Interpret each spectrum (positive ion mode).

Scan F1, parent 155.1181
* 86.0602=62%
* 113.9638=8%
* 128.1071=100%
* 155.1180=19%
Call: Likely formula C8H14N2O ([M+H]+, ion C8H15N2O+). (p = 0.90). RT = 136 s.
Chance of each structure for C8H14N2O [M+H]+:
4-propan-2-ylmorpholine-3-carbonitrile, CC(C)N1CCOCC1C#N: 14%
2-methyl-2-morpholin-4-ylpropanenitrile, CC(C)(C#N)N1CCOCC1: 3%
none of these: 83%

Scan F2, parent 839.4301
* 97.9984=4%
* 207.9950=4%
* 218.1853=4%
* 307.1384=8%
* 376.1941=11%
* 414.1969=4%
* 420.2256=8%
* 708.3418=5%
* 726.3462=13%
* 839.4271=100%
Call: No confident match or formula. RT = 142 s

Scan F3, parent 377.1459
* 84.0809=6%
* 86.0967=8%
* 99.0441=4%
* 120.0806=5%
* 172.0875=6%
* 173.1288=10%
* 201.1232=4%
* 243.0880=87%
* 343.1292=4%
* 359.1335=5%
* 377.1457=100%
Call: Formula C17H20N4O6, ion [M+H]+. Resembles Riboflavin (Cc1cc2nc3c(=O)[nH]c(=O)nc-3n(CC(O)C(O)C(O)CO)c2cc1C) but not peak for peak; possibly an isomer. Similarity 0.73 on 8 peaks. RT = 130 s

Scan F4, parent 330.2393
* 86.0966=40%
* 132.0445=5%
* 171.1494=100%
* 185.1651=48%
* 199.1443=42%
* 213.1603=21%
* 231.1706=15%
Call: Main product ions: 199.1443 C10H19N2O2+, 185.1651 C10H21N2O+, 171.1494 C9H19N2O+, 86.0966 C5H12N+. Likely formula C16H31N3O4 ([M+H]+, ion C16H32N3O4+). (p = 0.96). RT = 129 s.
Chance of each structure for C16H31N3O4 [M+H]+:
Leu-Val-Val, CC(C)CC(N)C(=O)NC(C(=O)NC(C(=O)O)C(C)C)C(C)C: 8%
Ile-Val-Val, CCC(C)C(N)C(=O)NC(C(=O)NC(C(=O)O)C(C)C)C(C)C: 4%
none of these: 88%

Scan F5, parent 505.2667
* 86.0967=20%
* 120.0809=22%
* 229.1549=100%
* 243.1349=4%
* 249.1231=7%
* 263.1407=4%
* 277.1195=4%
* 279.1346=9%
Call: Likely formula C25H36N4O7 ([M+H]+, ion C25H37N4O7+). (p = 0.95). RT = 137 s

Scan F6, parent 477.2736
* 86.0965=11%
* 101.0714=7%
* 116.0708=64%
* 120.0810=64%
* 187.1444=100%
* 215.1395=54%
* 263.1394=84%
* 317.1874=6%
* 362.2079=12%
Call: Likely formula C24H36N4O6 ([M+H]+, ion C24H37N4O6+). Class: Polypeptides. (p = 0.96). RT = 139 s.
Chance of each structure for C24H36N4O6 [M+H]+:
CCC(C)C(NC(=O)C(N)C(C)O)C(=O)NC(Cc1ccccc1)C(=O)N1CCCC1C(=O)O (in silico): 13%
CC(C)CC(NC(=O)C(N)C(C)O)C(=O)NC(Cc1ccccc1)C(=O)N1CCCC1C(=O)O (in silico): 8%
none of these: 79%

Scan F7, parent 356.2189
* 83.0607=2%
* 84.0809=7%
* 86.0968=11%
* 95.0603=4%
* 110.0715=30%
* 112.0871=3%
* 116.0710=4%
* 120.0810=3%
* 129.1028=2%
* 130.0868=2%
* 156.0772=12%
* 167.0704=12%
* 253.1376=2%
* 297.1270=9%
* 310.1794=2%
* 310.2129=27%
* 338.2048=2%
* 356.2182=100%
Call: Likely formula C17H29N3O5 ([M+H]+, ion C17H30N3O5+). (p = 0.70). RT = 124 s

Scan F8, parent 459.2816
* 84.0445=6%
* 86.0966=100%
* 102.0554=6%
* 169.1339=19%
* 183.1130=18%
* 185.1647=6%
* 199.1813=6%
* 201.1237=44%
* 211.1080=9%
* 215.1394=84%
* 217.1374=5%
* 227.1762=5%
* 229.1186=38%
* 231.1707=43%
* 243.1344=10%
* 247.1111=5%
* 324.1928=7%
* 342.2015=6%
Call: Likely formula C21H38N4O7 ([M+H]+, ion C21H39N4O7+). (p = 0.94). RT = 131 s.
Chance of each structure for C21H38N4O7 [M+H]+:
CC(C)CC(NC(=O)C(NC(=O)C(N)CCC(=O)O)C(C)C)C(=O)NC(C(=O)O)C(C)C (in silico): 16%
none of these: 84%

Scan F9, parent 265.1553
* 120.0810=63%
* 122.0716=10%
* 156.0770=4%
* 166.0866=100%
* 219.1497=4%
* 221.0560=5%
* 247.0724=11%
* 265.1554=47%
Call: Main product ions: 219.1497 C13H19N2O+, 166.0866 C9H12NO2+, 120.0810 C8H10N+. Likely formula C14H20N2O3 ([M+H]+, ion C14H21N2O3+). Class: Carboxylic acids and derivatives. (p = 0.97). RT = 127 s.
Chance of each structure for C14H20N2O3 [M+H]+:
Valylphenylalanine, CC(C)C(N)C(=O)NC(Cc1ccccc1)C(=O)O: 30%
none of these: 70%

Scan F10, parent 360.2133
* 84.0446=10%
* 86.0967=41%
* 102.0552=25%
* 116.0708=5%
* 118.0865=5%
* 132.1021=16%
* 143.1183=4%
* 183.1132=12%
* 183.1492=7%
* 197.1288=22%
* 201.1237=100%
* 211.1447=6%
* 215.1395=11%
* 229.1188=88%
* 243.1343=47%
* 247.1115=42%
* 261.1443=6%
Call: Likely formula C16H29N3O6 ([M+H]+, ion C16H30N3O6+). (p = 0.99). RT = 127 s

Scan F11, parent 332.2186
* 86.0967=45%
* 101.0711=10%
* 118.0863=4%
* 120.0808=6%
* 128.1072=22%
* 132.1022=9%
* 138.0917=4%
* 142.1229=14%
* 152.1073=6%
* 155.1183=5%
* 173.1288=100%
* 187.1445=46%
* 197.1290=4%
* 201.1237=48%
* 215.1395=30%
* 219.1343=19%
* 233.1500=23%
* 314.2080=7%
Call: Likely formula C15H29N3O5 ([M+H]+, ion C15H30N3O5+). (p = 1.00). RT = 126 s.
Chance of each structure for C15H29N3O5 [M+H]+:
Val-Thr-Ile, CCC(C)C(NC(=O)C(NC(=O)C(N)C(C)C)C(C)O)C(=O)O: 8%
Val-Thr-Leu, CC(C)CC(NC(=O)C(NC(=O)C(N)C(C)C)C(C)O)C(=O)O: 6%
none of these: 86%

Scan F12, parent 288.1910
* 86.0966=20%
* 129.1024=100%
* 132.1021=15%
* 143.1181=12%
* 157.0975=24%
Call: Likely formula C13H25N3O4 ([M+H]+, ion C13H26N3O4+). Class: Carboxylic acids and derivatives. (p = 0.97). RT = 125 s.
Chance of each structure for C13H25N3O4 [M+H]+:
Gly-Val-Leu, CC(C)CC(NC(=O)C(NC(=O)CN)C(C)C)C(=O)O: 32%
Gly-Val-Ile, CCC(C)C(NC(=O)C(NC(=O)CN)C(C)C)C(=O)O: 7%
none of these: 61%

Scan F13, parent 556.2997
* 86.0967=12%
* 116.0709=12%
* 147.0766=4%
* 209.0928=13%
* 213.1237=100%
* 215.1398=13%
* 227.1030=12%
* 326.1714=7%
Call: Fragments: 227.1030 C10H15N2O4+, 215.1398 C10H19N2O3+, 213.1237 C10H17N2O3+, 209.0928 C10H13N2O3+, 116.0709 C5H10NO2+, 86.0967 C5H12N+. Likely formula C25H41N5O9 ([M+H]+, ion C25H42N5O9+). (p = 0.96). RT = 133 s

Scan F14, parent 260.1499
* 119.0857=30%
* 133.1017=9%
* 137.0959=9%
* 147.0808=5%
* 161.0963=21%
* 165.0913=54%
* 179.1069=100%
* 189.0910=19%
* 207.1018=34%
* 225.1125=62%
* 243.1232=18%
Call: Fragments: 225.1125 C12H17O4+, 207.1018 C12H15O3+, 179.1069 C11H15O2+, 165.0913 C10H13O2+. Ion formula C12H22NO5+; adduct and structure open. (p = 1.00). RT = 141 s

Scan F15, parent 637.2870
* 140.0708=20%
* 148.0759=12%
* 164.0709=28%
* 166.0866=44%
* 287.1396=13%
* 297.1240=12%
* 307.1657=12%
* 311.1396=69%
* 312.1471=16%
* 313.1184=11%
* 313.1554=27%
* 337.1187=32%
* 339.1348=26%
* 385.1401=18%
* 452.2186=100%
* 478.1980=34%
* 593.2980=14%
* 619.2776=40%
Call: Likely formula C33H40N4O9 ([M+H]+, ion C33H41N4O9+). Class: Tetrapyrroles and derivatives. (p = 0.92). RT = 142 s.
Chance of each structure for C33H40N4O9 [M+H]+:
CC1=C(CCC(=O)O)C(=Cc2[nH]c(CC3NC(=O)C(C(O)CO)=C3C)c(C)c2CCC(=O)O)N=C1C=C1NC(=O)C(C)=C1CCO (in silico): 6%
Cc1c(C=O)[nH]c(Cc2[nH]c3c(c2C)C(=O)C(C(=O)O)C3c2[nH]c(CC3NC(=O)C(CO)C3C)c(C)c2CCC(=O)O)c1CCO (in silico): 5%
none of these: 89%

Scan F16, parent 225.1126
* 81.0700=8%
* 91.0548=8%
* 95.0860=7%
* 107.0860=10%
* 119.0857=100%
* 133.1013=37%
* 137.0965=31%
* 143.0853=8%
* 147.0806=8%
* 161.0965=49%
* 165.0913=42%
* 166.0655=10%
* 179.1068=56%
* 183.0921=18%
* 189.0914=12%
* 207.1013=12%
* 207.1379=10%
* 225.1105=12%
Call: Fragment formulas: 179.1068 C11H15O2+, 161.0965 C11H13O+, 119.0857 C9H11+. Ion formula C12H17O4+; adduct and structure open. (p = 1.00). RT = 141 s

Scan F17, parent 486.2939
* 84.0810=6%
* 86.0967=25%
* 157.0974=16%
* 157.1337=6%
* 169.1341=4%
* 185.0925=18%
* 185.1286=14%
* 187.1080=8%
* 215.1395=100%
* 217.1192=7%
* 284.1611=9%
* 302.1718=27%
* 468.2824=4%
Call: Likely formula C22H39N5O7 ([M+H]+, ion C22H40N5O7+). Class: Polypeptides. (p = 0.96). RT = 126 s.
Chance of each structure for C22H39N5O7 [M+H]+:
CC(C)CC(N)C(=O)NC(C)C(=O)NC(CO)C(=O)N1CCCC1C(=O)NC(C(=O)O)C(C)C (in silico): 9%
CC(C)CC(NC(=O)C(C)N)C(=O)NC(CO)C(=O)N1CCCC1C(=O)NC(C(=O)O)C(C)C (in silico): 3%
none of these: 88%

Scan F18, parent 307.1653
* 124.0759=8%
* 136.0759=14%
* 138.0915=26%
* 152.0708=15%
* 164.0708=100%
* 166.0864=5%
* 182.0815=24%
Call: Ion formula C16H23N2O4+; adduct and structure open. (p = 0.99). RT = 144 s

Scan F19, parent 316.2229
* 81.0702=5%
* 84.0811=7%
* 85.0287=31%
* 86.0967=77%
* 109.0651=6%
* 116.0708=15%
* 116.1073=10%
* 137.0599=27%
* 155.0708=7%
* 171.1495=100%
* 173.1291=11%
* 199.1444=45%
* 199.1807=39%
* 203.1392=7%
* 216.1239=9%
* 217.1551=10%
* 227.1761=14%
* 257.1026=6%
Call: Fragments: 199.1444 C10H19N2O2+, 171.1495 C9H19N2O+, 86.0967 C5H12N+. Likely formula C15H29N3O4 ([M+H]+, ion C15H30N3O4+). (p = 0.93). RT = 124 s.
Chance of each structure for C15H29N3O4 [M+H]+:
Leu-Leu-Ala, CC(C)CC(N)C(=O)NC(CC(C)C)C(=O)NC(C)C(=O)O: 13%
Leu-Ile-Ala, CCC(C)C(NC(=O)C(N)CC(C)C)C(=O)NC(C)C(=O)O: 6%
Ile-Leu-Ala, CCC(C)C(N)C(=O)NC(CC(C)C)C(=O)NC(C)C(=O)O: 5%
Ile-Ile-Ala, CCC(C)C(N)C(=O)NC(C(=O)NC(C)C(=O)O)C(C)CC: 4%
none of these: 72%

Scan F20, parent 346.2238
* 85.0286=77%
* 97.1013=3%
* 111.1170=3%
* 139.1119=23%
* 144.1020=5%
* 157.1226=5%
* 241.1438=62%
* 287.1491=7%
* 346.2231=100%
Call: acylcarnitine; CAR 10:1;O2; C17H31NO6; [M+H]+. RT = 140 s

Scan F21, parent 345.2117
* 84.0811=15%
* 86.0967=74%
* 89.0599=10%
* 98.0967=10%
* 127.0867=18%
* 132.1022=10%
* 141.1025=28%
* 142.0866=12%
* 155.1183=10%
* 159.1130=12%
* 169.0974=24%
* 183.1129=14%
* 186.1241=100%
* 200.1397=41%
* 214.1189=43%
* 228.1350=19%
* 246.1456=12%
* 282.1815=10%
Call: Likely formula C15H28N4O5 ([M+H]+, ion C15H29N4O5+). (p = 0.97). RT = 125 s

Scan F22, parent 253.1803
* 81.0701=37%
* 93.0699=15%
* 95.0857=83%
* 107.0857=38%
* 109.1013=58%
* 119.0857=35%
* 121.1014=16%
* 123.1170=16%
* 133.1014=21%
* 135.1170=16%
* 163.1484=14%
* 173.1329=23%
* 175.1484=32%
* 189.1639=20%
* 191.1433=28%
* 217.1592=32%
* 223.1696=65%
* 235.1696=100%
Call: Likely formula C15H24O3 ([M+H]+, ion C15H25O3+). (p = 0.87). RT = 134 s

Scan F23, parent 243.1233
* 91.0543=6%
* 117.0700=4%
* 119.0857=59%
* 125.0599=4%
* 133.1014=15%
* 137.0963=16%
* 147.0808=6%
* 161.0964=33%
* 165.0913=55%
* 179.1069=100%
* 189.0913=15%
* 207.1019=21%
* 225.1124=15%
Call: Peaks explained: 179.1069 C11H15O2+, 165.0913 C10H13O2+, 119.0857 C9H11+. Ion formula C12H19O5+; adduct and structure open. (p = 1.00). RT = 140 s

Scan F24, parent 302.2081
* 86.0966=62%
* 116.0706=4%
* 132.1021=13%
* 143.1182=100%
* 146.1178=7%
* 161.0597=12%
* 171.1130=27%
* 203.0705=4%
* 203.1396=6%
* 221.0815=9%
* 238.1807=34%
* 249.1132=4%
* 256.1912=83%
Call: Likely formula C14H27N3O4 ([M+H]+, ion C14H28N3O4+). (p = 0.95). RT = 133 s

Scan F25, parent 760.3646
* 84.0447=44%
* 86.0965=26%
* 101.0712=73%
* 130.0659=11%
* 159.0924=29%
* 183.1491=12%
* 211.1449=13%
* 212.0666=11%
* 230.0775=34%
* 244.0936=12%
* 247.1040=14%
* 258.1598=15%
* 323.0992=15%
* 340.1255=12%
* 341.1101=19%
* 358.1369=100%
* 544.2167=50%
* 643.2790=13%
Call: Fragment formulas: 258.1598 C15H20N3O+, 230.0775 C8H12N3O5+, 159.0924 C10H11N2+, 101.0712 C4H9N2O+, 86.0965 C5H12N+, 84.0447 C4H6NO+. Likely formula C34H49N9O11 ([M+H]+, ion C34H50N9O11+). Class: Polypeptides. (p = 0.93). RT = 139 s.
Chance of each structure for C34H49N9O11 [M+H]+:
CC(C)C(NC(=O)C(NC(=O)C(Cc1c[nH]c2ccccc12)NC(=O)C(CCC(N)=O)NC(=O)C(CC(=O)O)NC(=O)C(N)CC(N)=O)C(C)C)C(=O)O (in silico): 20%
none of these: 80%

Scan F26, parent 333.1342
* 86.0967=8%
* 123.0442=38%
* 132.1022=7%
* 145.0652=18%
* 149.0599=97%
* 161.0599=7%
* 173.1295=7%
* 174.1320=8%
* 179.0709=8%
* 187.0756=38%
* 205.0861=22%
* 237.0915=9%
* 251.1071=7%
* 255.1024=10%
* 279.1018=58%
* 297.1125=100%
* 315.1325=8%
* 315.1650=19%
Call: Assigned ions: 297.1125 C18H17O4+, 279.1018 C18H15O3+, 149.0599 C9H9O2+, 123.0442 C7H7O2+. Ion formula C18H21O6+; adduct and structure open. (p = 1.00). RT = 135 s

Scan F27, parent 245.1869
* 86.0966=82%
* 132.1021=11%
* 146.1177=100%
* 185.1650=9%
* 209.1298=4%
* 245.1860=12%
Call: Likely formula C12H24N2O3 ([M+H]+, ion C12H25N2O3+). Class: Carboxylic acids and derivatives. (p = 0.99). RT = 133 s.
Chance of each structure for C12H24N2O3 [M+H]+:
COC(=O)C(CC(C)C)NC(=O)C(N)C(C)C: 12%
none of these: 88%

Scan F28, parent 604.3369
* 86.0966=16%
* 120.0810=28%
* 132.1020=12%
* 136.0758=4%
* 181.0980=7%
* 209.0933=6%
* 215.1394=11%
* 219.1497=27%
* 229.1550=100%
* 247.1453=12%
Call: Likely formula C30H45N5O8 ([M+H]+, ion C30H46N5O8+). Class: Polypeptides. (p = 0.96). RT = 142 s.
Chance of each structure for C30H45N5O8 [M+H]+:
CC(C)CC(NC(=O)C1CCCN1C(=O)C(CCC(=O)O)NC(=O)C(Cc1ccccc1)NC(=O)C(N)C(C)C)C(=O)O (in silico): 4%
CCC(C)C(NC(=O)C1CCCN1C(=O)C(CCC(=O)O)NC(=O)C(Cc1ccccc1)NC(=O)C(N)C(C)C)C(=O)O (in silico): 4%
CCC(C)C(NC(=O)C1CCCN1C(=O)C(CCC(=O)O)NC(=O)C(NC(=O)C(N)Cc1ccccc1)C(C)C)C(=O)O (in silico): 3%
none of these: 89%

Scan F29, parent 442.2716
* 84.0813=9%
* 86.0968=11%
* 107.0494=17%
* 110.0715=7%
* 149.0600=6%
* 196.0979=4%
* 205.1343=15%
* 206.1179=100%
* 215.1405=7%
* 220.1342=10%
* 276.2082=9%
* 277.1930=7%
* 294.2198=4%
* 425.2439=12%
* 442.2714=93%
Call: Likely formula C25H35N3O4 ([M+H]+, ion C25H36N3O4+). Class: Phenols. (p = 0.94). RT = 132 s.
Chance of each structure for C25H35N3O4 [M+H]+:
NCCCCN(CCCNC(=O)CCc1ccc(O)cc1)C(=O)CCc1ccc(O)cc1 (in silico): 16%
O=C(CCc1ccc(O)cc1)NCCCCNCCCNC(=O)CCc1ccc(O)cc1 (in silico): 6%
none of these: 78%

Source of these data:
Source: Mus musculus
Mass spectrometer: Q Exactive
Study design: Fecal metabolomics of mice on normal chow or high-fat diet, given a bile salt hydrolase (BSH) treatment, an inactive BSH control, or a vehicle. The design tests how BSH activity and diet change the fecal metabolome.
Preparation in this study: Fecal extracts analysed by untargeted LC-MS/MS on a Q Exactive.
Medium: normal chow diet
Material: feces
Treatment: BSH active (BSH+)
Title: BSH diet mouse fecal QE
